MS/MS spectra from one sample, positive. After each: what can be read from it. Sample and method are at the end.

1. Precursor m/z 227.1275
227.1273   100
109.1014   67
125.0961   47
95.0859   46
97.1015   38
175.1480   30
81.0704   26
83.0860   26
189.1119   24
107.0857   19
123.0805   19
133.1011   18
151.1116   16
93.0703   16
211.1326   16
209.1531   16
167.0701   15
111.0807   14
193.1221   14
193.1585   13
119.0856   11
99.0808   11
Peaks explained: 189.1119 C9H17O4+, 109.1014 C8H13+, 97.1015 C7H13+, 95.0859 C7H11+, 83.0860 C6H11+, 81.0704 C6H9+. Ion formula C12H19O4+; adduct and structure open. May be an in-source fragment. tR 245 s.

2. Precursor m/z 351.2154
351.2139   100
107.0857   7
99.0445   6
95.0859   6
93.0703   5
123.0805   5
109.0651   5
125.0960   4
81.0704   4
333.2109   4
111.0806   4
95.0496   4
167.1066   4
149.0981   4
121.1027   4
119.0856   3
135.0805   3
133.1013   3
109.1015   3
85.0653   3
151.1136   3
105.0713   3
Main product ions: 107.0857 C8H11+, 95.0859 C7H11+, 93.0703 C7H9+. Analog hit: FA 18:3;O2 | [M+H-H2O]+ | delta +58.0055 | +C2H2O2. 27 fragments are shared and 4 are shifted. That gives C20H31O5+. The formula is firmer than the structure. tR 246 s.

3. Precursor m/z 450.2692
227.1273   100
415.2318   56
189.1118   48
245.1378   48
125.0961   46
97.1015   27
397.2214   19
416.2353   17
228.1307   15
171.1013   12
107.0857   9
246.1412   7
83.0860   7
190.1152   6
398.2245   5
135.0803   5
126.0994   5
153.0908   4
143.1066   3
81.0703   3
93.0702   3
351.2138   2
Ion formula probably C21H40NO9+. tR 243 s.

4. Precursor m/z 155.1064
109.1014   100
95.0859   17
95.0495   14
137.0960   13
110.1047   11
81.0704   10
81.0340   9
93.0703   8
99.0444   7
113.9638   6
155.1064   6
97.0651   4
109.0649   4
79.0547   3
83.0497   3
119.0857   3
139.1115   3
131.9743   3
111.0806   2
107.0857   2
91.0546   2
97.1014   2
Ion formula C9H15O2+; adduct and structure open. tR 246 s.

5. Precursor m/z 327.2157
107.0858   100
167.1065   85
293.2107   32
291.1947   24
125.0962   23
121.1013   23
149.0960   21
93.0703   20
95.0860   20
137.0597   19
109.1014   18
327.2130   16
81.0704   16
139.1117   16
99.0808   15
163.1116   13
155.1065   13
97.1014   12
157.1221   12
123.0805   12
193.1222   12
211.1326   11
Ion formula C18H31O5+; adduct and structure open. tR 248 s.

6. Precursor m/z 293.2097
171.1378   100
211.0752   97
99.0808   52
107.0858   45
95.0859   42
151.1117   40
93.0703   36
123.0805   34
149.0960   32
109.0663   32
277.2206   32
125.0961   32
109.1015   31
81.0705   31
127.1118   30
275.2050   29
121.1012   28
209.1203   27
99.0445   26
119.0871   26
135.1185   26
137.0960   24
Main product ions: 171.1378 C10H19O2+, 151.1117 C10H15O+, 107.0858 C8H11+, 99.0808 C6H11O+, 95.0859 C7H11+, 93.0703 C7H9+. Ion formula C18H29O3+; adduct and structure open. tR 258 s.

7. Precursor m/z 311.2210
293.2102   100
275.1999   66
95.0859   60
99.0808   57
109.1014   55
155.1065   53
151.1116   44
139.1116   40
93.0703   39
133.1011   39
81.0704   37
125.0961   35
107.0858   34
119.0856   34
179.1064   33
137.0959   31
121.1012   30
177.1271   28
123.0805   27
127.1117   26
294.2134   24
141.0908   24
Assigned ions: 293.2102 C18H29O3+, 275.1999 C18H27O2+, 155.1065 C9H15O2+, 109.1014 C8H13+, 99.0808 C6H11O+, 95.0859 C7H11+. Ion formula C18H31O4+; adduct and structure open. tR 254 s.

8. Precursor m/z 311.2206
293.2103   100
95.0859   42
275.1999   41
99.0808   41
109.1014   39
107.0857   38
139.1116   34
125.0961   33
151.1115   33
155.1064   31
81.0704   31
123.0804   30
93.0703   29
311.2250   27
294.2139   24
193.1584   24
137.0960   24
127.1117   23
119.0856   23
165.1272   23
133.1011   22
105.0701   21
Ion formula C18H31O4+; adduct and structure open. tR 248 s.

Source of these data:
Listed for the study as a whole: Homo sapiens, environmental samples
Acquired on: Orbitrap (Q-Exactive)
Preparation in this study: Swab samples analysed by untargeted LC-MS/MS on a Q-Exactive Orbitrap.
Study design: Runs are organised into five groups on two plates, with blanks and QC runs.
Sample: material: swab
